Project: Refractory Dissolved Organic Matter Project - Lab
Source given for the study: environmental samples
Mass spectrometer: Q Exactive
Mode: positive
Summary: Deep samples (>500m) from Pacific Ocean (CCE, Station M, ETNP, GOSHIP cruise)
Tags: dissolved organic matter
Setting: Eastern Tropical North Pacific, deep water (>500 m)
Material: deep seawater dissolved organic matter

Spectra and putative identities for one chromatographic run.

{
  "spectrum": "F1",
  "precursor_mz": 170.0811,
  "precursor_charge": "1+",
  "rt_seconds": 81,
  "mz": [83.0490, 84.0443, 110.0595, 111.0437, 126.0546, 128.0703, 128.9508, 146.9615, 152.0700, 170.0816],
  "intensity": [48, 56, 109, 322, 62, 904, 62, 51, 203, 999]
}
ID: The ion is C8H12NO3+. Estimated probability 1.00.
Peak formulas, by exact mass: 170.0816 C8H12NO3+ precursor | 152.0700 C8H10NO2+ (loss of H2O) | 128.0703 C6H10NO2+ (loss of C2H2O) | 126.0546 C6H8NO2+ (loss of C2H4O) | 111.0437 C6H7O2+ (loss of C2H5NO) | 110.0595 C6H8NO+ (loss of C2H4O2) | 84.0443 C4H6NO+ (loss of C4H6O2) | 83.0490 C5H7O+ (loss of C3H5NO2)

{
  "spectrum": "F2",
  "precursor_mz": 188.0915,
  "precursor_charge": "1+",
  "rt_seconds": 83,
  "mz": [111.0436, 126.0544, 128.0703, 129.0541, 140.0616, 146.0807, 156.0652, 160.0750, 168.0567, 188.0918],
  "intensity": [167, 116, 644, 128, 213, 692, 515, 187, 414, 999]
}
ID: The ion is C8H14NO4+. Estimated probability 1.00.
Peak formulas, by exact mass: 188.0918 C8H14NO4+ precursor | 156.0652 C7H10NO3+ (loss of CH4O) | 146.0807 C6H12NO3+ (loss of C2H2O) | 129.0541 C6H9O3+ (loss of C2H5NO) | 128.0703 C6H10NO2+ (loss of C2H4O2) | 126.0544 C6H8NO2+ (loss of C2H6O2) | 111.0436 C6H7O2+ (loss of C2H7NO2)

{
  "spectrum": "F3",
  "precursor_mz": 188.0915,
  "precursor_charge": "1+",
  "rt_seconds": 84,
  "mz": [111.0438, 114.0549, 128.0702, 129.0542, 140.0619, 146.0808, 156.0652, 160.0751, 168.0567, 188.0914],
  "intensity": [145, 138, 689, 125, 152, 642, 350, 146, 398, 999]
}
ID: The ion is C8H14NO4+. Estimated probability 1.00.
Peak formulas, by exact mass: 188.0914 C8H14NO4+ precursor | 156.0652 C7H10NO3+ (loss of CH4O) | 146.0808 C6H12NO3+ (loss of C2H2O) | 129.0542 C6H9O3+ (loss of C2H5NO) | 128.0702 C6H10NO2+ (loss of C2H4O2) | 114.0549 C5H8NO2+ (loss of C3H6O2) | 111.0438 C6H7O2+ (loss of C2H7NO2)

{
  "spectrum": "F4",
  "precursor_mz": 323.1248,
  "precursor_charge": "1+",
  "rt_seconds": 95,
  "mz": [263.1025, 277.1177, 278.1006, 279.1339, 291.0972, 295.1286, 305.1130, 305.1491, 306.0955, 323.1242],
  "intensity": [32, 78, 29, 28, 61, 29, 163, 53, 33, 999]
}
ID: The ion is C15H19N2O6+. Estimated probability 0.99.
Peak formulas, by exact mass: 323.1242 C15H19N2O6+ precursor | 306.0955 C15H16NO6+ (loss of NH3) | 305.1130 C15H17N2O5+ (loss of H2O) | 295.1286 C14H19N2O5+ (loss of CO) | 291.0972 C14H15N2O5+ (loss of CH4O) | 278.1006 C14H16NO5+ (loss of CH3NO) | 277.1177 C14H17N2O4+ (loss of CH2O2) | 263.1025 C13H15N2O4+ (loss of C2H4O2)

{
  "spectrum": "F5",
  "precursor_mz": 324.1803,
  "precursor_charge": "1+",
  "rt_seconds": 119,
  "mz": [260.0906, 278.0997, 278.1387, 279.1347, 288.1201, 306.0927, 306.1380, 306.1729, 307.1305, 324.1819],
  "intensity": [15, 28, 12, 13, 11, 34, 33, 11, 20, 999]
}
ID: Not annotated.

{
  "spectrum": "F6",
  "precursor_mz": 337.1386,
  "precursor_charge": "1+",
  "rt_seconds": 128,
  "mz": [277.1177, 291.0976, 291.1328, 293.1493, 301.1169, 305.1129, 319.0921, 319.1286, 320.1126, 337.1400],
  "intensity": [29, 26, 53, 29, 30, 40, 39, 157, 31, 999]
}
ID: Ion formula probably C16H21N2O6+. Estimated probability 0.85.
Peak formulas, by exact mass: 337.1400 C16H21N2O6+ precursor | 320.1126 C16H18NO6+ (loss of NH3) | 319.1286 C16H19N2O5+ (loss of H2O) | 305.1129 C15H17N2O5+ (loss of CH4O) | 301.1169 C16H17N2O4+ (loss of 2 H2O) | 293.1493 C15H21N2O4+ (loss of CO2) | 291.1328 C15H19N2O4+ (loss of CH2O2) | 277.1177 C14H17N2O4+ (loss of C2H4O2)

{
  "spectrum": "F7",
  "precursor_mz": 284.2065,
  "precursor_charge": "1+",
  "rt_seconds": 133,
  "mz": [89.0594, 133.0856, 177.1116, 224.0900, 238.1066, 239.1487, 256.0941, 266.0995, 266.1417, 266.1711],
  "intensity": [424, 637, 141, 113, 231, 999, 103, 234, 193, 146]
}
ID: Ion C12H30NO6+, likely [M+NH4]+ of C12H26O6; structure open. Estimated probability 0.91.
Possible structures for C12H26O6 [M+NH4]+ (probability): 3,6,9,12,15-Pentaoxaheptadecan-1-ol, CCOCCOCCOCCOCCOCCO 41% | other 59%
Peak formulas, by exact mass: 239.1487 C10H23O6+ (loss of C2H7N) | 133.0856 C6H13O3+ (loss of C6H17NO3) | 89.0594 C4H9O2+ (loss of C8H21NO4)

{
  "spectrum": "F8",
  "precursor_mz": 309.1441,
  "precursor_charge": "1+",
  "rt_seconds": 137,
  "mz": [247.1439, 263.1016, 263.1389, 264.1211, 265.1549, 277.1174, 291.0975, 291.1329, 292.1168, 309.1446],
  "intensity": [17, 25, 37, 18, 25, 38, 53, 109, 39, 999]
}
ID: The ion is C15H21N2O5+. Estimated probability 1.00.
Peak formulas, by exact mass: 309.1446 C15H21N2O5+ precursor | 292.1168 C15H18NO5+ (loss of NH3) | 291.1329 C15H19N2O4+ (loss of H2O) | 277.1174 C14H17N2O4+ (loss of CH4O) | 264.1211 C14H18NO4+ (loss of CH3NO) | 263.1016 C13H15N2O4+ (loss of C2H6O) | 247.1439 C14H19N2O2+ (loss of CH2O3)

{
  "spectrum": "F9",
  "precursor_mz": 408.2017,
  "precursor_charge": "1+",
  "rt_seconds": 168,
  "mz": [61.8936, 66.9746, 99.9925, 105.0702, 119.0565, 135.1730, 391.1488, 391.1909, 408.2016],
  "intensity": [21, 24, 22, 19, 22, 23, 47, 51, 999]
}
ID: Unknown.

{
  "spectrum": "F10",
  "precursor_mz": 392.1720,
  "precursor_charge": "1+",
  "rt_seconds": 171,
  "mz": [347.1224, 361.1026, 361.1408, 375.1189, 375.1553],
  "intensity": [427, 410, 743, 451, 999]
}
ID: No confident match or formula.

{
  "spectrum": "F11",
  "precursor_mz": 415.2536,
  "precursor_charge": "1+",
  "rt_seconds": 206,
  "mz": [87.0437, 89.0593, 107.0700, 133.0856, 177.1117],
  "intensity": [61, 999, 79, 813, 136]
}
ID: [M+H]+ of C18H38O10: Nonaethylene glycol, OCCOCCOCCOCCOCCOCCOCCOCCOCCO. Estimated probability 0.92.
Possible structures for C18H38O10 [M+H]+ (probability): Nonaethylene glycol, OCCOCCOCCOCCOCCOCCOCCOCCOCCO 92% | other 8%
Peak formulas, by exact mass: 177.1117 C8H17O4+ (*CCOCCOCCOCCO) | 133.0856 C6H13O3+ (*CCOCCOCCO) | 107.0700 C4H11O3+ (*OCCOCCO) | 89.0593 C4H9O2+ (*CCOCCO) | 87.0437 C4H7O2+

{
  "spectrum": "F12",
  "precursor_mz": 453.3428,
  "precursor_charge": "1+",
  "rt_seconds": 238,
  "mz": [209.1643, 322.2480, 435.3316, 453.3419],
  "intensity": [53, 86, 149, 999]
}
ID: The ion is C24H45N4O4+. Estimated probability 0.95.
Peak formulas, by exact mass: 453.3419 C24H45N4O4+ precursor | 435.3316 C24H43N4O3+ (loss of H2O) | 322.2480 C18H32N3O2+ (loss of C6H13NO2) | 209.1643 C12H21N2O+

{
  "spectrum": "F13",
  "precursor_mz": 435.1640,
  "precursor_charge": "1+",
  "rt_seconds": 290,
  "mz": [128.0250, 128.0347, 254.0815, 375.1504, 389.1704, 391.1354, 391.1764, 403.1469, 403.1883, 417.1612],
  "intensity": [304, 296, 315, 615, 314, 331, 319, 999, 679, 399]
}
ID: Not annotated.

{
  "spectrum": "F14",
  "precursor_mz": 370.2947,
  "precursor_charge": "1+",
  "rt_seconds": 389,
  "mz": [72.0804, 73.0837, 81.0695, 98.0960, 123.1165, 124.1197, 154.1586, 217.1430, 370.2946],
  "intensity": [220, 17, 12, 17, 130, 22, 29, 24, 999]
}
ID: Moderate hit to Methyl 1,2,2,6,6-pentamethyl-4-piperidinyl sebacate, COC(=O)CCCCCCCCC(=O)OC1CC(C)(C)N(C)C(C)(C)C1; C21H39NO4 as [M+H]+. The formula is firmer than the structure.
Peak formulas, by exact mass: 370.2946 C21H40NO4+ precursor | 154.1586 C10H20N+ | 123.1165 C9H15+ | 98.0960 C6H12N+ | 81.0695 C6H9+ | 72.0804 C4H10N+

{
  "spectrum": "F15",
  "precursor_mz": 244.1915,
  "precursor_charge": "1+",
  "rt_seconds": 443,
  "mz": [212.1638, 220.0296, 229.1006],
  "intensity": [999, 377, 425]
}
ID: The ion is C13H26NO3+. Estimated probability 0.98.
Peak formulas, by exact mass: 212.1638 C12H22NO2+ (loss of CH4O)

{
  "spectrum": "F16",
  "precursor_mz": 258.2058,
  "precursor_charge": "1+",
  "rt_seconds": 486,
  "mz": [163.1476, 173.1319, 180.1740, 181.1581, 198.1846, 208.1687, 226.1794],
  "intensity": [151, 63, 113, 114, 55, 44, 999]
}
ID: Ion C14H28NO3+, likely [M+H]+ of C14H27NO3; structure open. Estimated probability 0.98.
Possible structures for C14H27NO3 [M+H]+ (probability): COC(=O)CCCCCCCCCCCC(N)=O (in silico) 9% | 14-amino-14-oxotetradecanoic acid, NC(=O)CCCCCCCCCCCCC(=O)O (in silico) 3% | other 88%
Peak formulas, by exact mass: 226.1794 C13H24NO2+ (loss of CH4O) | 208.1687 C13H22NO+ (loss of CH6O2) | 198.1846 C12H24NO+ (loss of C2H4O2) | 181.1581 C12H21O+ (loss of C2H7NO2) | 180.1740 C12H22N+ (loss of C2H6O3) | 173.1319 C13H17+ (loss of CH11NO3) | 163.1476 C12H19+ (loss of C2H9NO3)

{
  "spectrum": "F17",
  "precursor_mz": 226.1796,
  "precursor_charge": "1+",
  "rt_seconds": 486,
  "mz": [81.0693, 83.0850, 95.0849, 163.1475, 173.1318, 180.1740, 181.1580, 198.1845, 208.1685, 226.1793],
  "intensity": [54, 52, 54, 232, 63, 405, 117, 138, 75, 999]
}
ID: The ion is C13H24NO2+. Estimated probability 1.00.
Peak formulas, by exact mass: 226.1793 C13H24NO2+ precursor | 208.1685 C13H22NO+ (loss of H2O) | 198.1845 C12H24NO+ (loss of CO) | 181.1580 C12H21O+ (loss of CH3NO) | 180.1740 C12H22N+ (loss of CH2O2) | 173.1318 C13H17+ (loss of 2 H2O + NH3) | 163.1475 C12H19+ (loss of CH5NO2) | 95.0849 C7H11+ (loss of C6H13NO2) | 83.0850 C6H11+ (loss of C7H13NO2) | 81.0693 C6H9+ (loss of C7H15NO2)

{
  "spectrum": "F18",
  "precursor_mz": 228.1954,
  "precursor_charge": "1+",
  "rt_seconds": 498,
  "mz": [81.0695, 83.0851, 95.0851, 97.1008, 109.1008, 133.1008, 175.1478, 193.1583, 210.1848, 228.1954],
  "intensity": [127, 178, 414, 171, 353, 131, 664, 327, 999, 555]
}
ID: The ion is C13H26NO2+. Estimated probability 1.00.
Peak formulas, by exact mass: 228.1954 C13H26NO2+ precursor | 210.1848 C13H24NO+ (loss of H2O) | 193.1583 C13H21O+ (loss of H2O + NH3) | 175.1478 C13H19+ (loss of 2 H2O + NH3) | 133.1008 C10H13+ (loss of C3H13NO2) | 109.1008 C8H13+ (loss of C5H13NO2) | 97.1008 C7H13+ (loss of C6H13NO2) | 95.0851 C7H11+ (loss of C6H15NO2) | 83.0851 C6H11+ (loss of C7H15NO2) | 81.0695 C6H9+ (loss of C7H17NO2)

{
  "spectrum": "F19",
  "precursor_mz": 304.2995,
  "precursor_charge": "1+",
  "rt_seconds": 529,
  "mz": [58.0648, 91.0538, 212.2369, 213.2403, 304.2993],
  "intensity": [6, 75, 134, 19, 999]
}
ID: Benzododecinium, CCCCCCCCCCCC[N+](C)(C)Cc1ccccc1 or a close isomer (C21H38N, [M]+). Likely class: Benzene and substituted derivatives. Estimated probability 0.93.
Possible structures for C21H38N [M]+ (probability): Benzododecinium, CCCCCCCCCCCC[N+](C)(C)Cc1ccccc1 93% | other 7%
Peak formulas, by exact mass: 304.2993 C21H38N+ precursor | 212.2369 C14H30N+ (loss of C7H8) | 91.0538 C7H7+ | 58.0648 C3H8N+

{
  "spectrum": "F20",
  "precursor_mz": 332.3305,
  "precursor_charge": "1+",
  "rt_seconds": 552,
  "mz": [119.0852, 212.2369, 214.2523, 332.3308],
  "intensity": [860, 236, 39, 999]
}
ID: The ion is C23H42N+. Likely class: Benzene and substituted derivatives. Estimated probability 1.00.
Peak formulas, by exact mass: 332.3308 C23H42N+ precursor | 214.2523 C14H32N+ (loss of C9H10) | 212.2369 C14H30N+ (loss of C9H12) | 119.0852 C9H11+

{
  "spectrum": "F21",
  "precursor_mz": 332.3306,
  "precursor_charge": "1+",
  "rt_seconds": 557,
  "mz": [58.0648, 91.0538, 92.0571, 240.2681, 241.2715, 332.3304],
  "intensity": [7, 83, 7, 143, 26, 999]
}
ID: Benzyl-dimethyl-tetradecylammonium, CCCCCCCCCCCCCC[N+](C)(C)Cc1ccccc1 or a close isomer (C23H42N, [M]+). Likely class: Benzene and substituted derivatives. Estimated probability 0.96.
Possible structures for C23H42N [M]+ (probability): Benzyl-dimethyl-tetradecylammonium, CCCCCCCCCCCCCC[N+](C)(C)Cc1ccccc1 96% | other 4%
Peak formulas, by exact mass: 332.3304 C23H42N+ precursor | 240.2681 C16H34N+ (loss of C7H8) | 91.0538 C7H7+ | 58.0648 C3H8N+

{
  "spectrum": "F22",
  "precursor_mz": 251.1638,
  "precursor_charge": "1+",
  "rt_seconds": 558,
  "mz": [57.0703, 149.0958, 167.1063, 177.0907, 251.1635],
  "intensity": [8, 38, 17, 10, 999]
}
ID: Ion C15H23O3+, likely [M+H]+ of C15H22O3; structure open. Estimated probability 0.92.
Possible structures for C15H22O3 [M+H]+ (probability): CC(C)(C)C(=O)OCC1=CC(=O)C2CC1C2(C)C 37% | CC(C)(C)C(=O)OC1CCC2=CC(=O)CCC21C 6% | other 57%
Peak formulas, by exact mass: 251.1635 C15H23O3+ precursor | 177.0907 C11H13O2+ (loss of C4H10O) | 167.1063 C10H15O2+ (loss of C5H8O) | 149.0958 C10H13O+ (loss of C5H10O2) | 57.0703 C4H9+ (loss of C11H14O3)

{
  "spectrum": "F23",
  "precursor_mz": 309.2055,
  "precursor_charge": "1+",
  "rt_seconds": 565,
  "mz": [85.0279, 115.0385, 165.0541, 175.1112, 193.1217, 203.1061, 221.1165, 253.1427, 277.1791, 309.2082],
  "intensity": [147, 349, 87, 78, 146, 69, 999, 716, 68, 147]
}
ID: Ion C18H29O4+, likely [M+H]+ of C18H28O4; structure open. Estimated probability 0.94.
Peak formulas, by exact mass: 309.2082 C18H29O4+ precursor | 277.1791 C17H25O3+ (loss of CH4O) | 253.1427 C14H21O4+ (loss of C4H8) | 221.1165 C13H17O3+ (loss of C5H12O) | 193.1217 C12H17O2+ (loss of C6H12O2) | 175.1112 C12H15O+ (loss of C6H14O3) | 165.0541 C9H9O3+ (loss of C9H20O) | 115.0385 C5H7O3+ (loss of C13H22O) | 85.0279 C4H5O2+

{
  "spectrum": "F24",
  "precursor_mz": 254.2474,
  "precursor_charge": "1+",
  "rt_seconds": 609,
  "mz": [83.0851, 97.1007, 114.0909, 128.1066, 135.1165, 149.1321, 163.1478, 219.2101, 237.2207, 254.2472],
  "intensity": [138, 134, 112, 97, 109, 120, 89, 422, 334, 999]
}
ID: Ion C16H32NO+, likely [M+H]+ of C16H31NO; structure open. Estimated probability 0.90.
Peak formulas, by exact mass: 254.2472 C16H32NO+ precursor | 237.2207 C16H29O+ (loss of NH3) | 219.2101 C16H27+ (loss of H2O + NH3) | 135.1165 C10H15+ (loss of C6H17NO) | 128.1066 C7H14NO+ (loss of C9H18) | 114.0909 C6H12NO+ (loss of C10H20) | 97.1007 C7H13+ (loss of C9H19NO) | 83.0851 C6H11+ (loss of C10H21NO)

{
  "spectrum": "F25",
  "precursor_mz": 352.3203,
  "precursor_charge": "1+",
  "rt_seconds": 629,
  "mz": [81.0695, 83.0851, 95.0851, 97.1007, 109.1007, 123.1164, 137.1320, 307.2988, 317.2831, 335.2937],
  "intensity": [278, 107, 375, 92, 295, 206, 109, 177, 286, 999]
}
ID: The ion is C22H42NO2+. Estimated probability 0.99.
Peak formulas, by exact mass: 335.2937 C22H39O2+ (loss of NH3) | 317.2831 C22H37O+ (loss of H2O + NH3) | 307.2988 C21H39O+ (loss of CH3NO) | 137.1320 C10H17+ | 123.1164 C9H15+ | 109.1007 C8H13+ | 97.1007 C7H13+ | 95.0851 C7H11+ | 83.0851 C6H11+ | 81.0695 C6H9+

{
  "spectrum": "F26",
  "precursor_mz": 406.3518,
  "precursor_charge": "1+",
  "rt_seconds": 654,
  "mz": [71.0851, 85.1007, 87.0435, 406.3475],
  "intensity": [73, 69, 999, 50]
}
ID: The ion is C22H48NO5+. Estimated probability 0.98.
Peak formulas, by exact mass: 406.3475 C22H48NO5+ precursor | 87.0435 C4H7O2+ | 85.1007 C6H13+ | 71.0851 C5H11+

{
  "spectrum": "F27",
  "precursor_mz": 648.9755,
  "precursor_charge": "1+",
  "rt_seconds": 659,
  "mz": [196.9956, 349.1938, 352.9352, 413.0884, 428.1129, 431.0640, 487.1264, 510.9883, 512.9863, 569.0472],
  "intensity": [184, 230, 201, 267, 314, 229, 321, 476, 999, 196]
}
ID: Unassigned.

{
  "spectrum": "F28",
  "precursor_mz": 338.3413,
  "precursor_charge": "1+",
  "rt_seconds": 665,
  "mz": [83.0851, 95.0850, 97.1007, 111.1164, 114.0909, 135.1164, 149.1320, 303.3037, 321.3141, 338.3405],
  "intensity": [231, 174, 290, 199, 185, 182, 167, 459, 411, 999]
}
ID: Ion C22H44NO+, likely [M+H]+ of C22H43NO; structure open. Estimated probability 0.99.
Peak formulas, by exact mass: 338.3405 C22H44NO+ precursor | 321.3141 C22H41O+ (loss of NH3) | 303.3037 C22H39+ (loss of H2O + NH3) | 149.1320 C11H17+ (loss of C11H27NO) | 135.1164 C10H15+ | 114.0909 C6H12NO+ | 111.1164 C8H15+ | 97.1007 C7H13+ | 95.0850 C7H11+ | 83.0851 C6H11+

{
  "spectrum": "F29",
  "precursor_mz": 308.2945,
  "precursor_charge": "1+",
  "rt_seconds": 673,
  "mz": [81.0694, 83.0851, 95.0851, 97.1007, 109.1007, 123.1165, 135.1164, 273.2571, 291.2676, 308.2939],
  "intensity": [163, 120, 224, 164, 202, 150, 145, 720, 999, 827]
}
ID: The ion is C20H38NO+. Estimated probability 0.99.
Peak formulas, by exact mass: 308.2939 C20H38NO+ precursor | 291.2676 C20H35O+ (loss of NH3) | 273.2571 C20H33+ (loss of H2O + NH3) | 135.1164 C10H15+ (loss of C10H23NO) | 123.1165 C9H15+ (loss of C11H23NO) | 109.1007 C8H13+ (loss of C12H25NO) | 97.1007 C7H13+ | 95.0851 C7H11+ | 83.0851 C6H11+ | 81.0694 C6H9+

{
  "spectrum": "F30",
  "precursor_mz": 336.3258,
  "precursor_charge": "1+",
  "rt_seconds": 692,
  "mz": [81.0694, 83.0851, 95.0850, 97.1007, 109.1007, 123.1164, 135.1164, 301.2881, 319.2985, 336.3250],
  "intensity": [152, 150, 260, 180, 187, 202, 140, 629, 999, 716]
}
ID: The ion is C22H42NO+. Estimated probability 0.98.
Peak formulas, by exact mass: 336.3250 C22H42NO+ precursor | 319.2985 C22H39O+ (loss of NH3) | 301.2881 C22H37+ (loss of H2O + NH3) | 135.1164 C10H15+ | 123.1164 C9H15+ | 109.1007 C8H13+ | 97.1007 C7H13+ | 95.0850 C7H11+ | 83.0851 C6H11+ | 81.0694 C6H9+

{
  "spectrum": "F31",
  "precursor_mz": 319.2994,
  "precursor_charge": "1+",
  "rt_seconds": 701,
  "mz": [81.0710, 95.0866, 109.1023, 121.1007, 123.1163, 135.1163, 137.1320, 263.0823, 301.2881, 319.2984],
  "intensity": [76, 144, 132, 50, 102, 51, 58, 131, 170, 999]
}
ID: The ion is C22H39O+. Estimated probability 1.00.
Peak formulas, by exact mass: 319.2984 C22H39O+ precursor | 301.2881 C22H37+ (loss of H2O) | 137.1320 C10H17+ (loss of C12H22O) | 135.1163 C10H15+ (loss of C12H24O) | 123.1163 C9H15+ (loss of C13H24O) | 121.1007 C9H13+ (loss of C13H26O)

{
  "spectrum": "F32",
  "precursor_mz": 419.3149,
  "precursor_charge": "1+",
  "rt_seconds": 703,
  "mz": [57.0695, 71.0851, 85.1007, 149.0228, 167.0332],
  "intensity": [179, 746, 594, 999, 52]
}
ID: Formula C26H42O4 ([M+H]+), rings plus double bonds: 6. No structure assigned.
Peak formulas, by exact mass: 167.0332 C8H7O4+ | 149.0228 C8H5O3+ | 85.1007 C6H13+ | 71.0851 C5H11+ | 57.0695 C4H9+

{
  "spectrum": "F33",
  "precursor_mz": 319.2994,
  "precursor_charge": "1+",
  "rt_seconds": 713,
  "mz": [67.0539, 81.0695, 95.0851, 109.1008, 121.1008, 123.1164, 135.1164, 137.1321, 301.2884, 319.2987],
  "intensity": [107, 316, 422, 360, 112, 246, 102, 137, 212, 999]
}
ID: The ion is C22H39O+. Estimated probability 1.00.
Peak formulas, by exact mass: 319.2987 C22H39O+ precursor | 301.2884 C22H37+ (loss of H2O) | 137.1321 C10H17+ (loss of C12H22O) | 135.1164 C10H15+ (loss of C12H24O) | 123.1164 C9H15+ (loss of C13H24O) | 121.1008 C9H13+ (loss of C13H26O) | 109.1008 C8H13+ | 95.0851 C7H11+ | 81.0695 C6H9+ | 67.0539 C5H7+

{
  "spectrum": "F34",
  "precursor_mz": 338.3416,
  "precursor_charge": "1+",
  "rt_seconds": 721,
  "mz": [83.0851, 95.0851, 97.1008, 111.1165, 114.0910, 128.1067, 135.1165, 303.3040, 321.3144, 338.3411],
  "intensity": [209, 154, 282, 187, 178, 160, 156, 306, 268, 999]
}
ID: Ion C22H44NO+, likely [M+H]+ of C22H43NO; structure open. Likely class: Fatty Acyls. Estimated probability 0.98.
Peak formulas, by exact mass: 338.3411 C22H44NO+ precursor | 321.3144 C22H41O+ (loss of NH3) | 303.3040 C22H39+ (loss of H2O + NH3) | 135.1165 C10H15+ | 128.1067 C7H14NO+ | 114.0910 C6H12NO+ | 111.1165 C8H15+ | 97.1008 C7H13+ | 95.0851 C7H11+ | 83.0851 C6H11+

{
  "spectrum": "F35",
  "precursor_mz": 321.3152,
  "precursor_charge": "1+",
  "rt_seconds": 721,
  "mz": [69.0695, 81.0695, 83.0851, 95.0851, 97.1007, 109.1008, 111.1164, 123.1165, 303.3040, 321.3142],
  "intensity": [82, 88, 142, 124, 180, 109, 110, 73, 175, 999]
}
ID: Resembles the [M+H-H2O]+ spectrum of FA 18:1 (m/z 265.2526); the precursor differs by +C4H8. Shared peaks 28, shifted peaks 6. Ion formula C22H41O+. Most simply C4H8 more (longer chain), position undetermined. The scaffold is a hypothesis. Co-elutes with F34, which gives this ion as a fragment: possibly formed in the source.
Peak formulas, by exact mass: 321.3142 C22H41O+ precursor | 303.3040 C22H39+ (loss of H2O) | 123.1165 C9H15+ (loss of C13H26O) | 111.1164 C8H15+ | 109.1008 C8H13+ | 97.1007 C7H13+ | 95.0851 C7H11+ | 83.0851 C6H11+ | 81.0695 C6H9+ | 69.0695 C5H9+

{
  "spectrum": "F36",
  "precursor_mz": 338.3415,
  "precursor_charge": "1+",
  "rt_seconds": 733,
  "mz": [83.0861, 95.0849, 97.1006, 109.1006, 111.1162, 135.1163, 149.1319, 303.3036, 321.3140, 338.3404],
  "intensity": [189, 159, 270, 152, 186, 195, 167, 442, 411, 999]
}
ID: Ion C22H44NO+, likely [M+H]+ of C22H43NO; structure open. Estimated probability 1.00.
Peak formulas, by exact mass: 338.3404 C22H44NO+ precursor | 321.3140 C22H41O+ (loss of NH3) | 303.3036 C22H39+ (loss of H2O + NH3) | 149.1319 C11H17+ (loss of C11H27NO) | 135.1163 C10H15+ | 111.1162 C8H15+ | 109.1006 C8H13+ | 97.1006 C7H13+ | 95.0849 C7H11+ | 83.0861 C6H11+

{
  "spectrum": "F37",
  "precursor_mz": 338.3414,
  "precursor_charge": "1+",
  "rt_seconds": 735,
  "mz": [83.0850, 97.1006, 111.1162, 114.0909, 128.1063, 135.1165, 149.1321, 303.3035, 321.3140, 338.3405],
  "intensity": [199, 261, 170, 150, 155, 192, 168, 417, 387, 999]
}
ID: Ion C22H44NO+, likely [M+H]+ of C22H43NO; structure open. Estimated probability 0.99.
Peak formulas, by exact mass: 338.3405 C22H44NO+ precursor | 321.3140 C22H41O+ (loss of NH3) | 303.3035 C22H39+ (loss of H2O + NH3) | 149.1321 C11H17+ (loss of C11H27NO) | 135.1165 C10H15+ | 128.1063 C7H14NO+ | 114.0909 C6H12NO+ | 111.1162 C8H15+ | 97.1006 C7H13+ | 83.0850 C6H11+

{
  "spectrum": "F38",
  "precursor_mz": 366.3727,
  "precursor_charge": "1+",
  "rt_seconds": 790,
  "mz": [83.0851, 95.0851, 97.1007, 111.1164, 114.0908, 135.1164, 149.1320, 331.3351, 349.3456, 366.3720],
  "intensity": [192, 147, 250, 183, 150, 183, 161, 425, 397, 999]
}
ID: Ion C24H48NO+, likely [M+H]+ of C24H47NO; structure open. Estimated probability 0.97.
Peak formulas, by exact mass: 366.3720 C24H48NO+ precursor | 349.3456 C24H45O+ (loss of NH3) | 331.3351 C24H43+ (loss of H2O + NH3) | 149.1320 C11H17+ | 135.1164 C10H15+ | 114.0908 C6H12NO+ | 111.1164 C8H15+ | 97.1007 C7H13+ | 95.0851 C7H11+ | 83.0851 C6H11+
